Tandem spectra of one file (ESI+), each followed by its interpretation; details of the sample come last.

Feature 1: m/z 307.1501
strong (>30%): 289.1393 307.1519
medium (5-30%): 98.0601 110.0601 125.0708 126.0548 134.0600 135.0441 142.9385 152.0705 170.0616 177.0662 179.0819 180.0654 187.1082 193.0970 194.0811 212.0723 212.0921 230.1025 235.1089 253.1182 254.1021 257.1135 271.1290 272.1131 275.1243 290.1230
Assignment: Unknown. tR 0.8 min.

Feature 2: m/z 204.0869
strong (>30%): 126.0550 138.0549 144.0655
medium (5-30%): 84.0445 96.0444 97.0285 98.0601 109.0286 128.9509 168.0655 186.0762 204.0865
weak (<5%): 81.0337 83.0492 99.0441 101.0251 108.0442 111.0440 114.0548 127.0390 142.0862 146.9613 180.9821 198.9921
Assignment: The ion is C8H14NO5+. Possibly formed in the source. tR 0.8 min.

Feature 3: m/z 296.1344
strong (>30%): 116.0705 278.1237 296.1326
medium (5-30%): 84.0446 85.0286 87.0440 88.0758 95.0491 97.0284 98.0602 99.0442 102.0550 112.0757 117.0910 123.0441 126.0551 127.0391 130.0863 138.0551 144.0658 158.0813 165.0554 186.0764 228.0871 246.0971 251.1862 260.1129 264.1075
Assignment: Likely formula C11H21NO8 ([M+H]+, ion C11H22NO8+). tR 0.8 min.

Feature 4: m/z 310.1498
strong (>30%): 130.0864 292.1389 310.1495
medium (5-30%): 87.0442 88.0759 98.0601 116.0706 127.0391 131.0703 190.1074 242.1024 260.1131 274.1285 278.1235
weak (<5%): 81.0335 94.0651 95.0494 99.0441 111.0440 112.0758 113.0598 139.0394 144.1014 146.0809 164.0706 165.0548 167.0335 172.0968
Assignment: The ion is C12H24NO8+. tR 0.8 min.

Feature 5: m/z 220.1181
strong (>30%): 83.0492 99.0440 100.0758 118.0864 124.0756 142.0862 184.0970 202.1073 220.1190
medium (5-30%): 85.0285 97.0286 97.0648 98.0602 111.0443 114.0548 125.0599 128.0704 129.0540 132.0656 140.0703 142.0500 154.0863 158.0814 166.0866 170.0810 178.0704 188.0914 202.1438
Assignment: Likely formula C9H17NO5 ([M+H]+, ion C9H18NO5+). tR 0.8 min.

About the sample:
Source given for the study: environmental samples
Mass spectrometer: Q Exactive
Preparation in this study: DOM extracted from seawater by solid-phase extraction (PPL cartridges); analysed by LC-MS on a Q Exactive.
Method: Q Exactive LC-MS
Material: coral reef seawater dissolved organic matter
Extract: solid-phase extraction (PPL)
Setting: coral reef
Study: DOM - Curacao Coral Reef
Tags: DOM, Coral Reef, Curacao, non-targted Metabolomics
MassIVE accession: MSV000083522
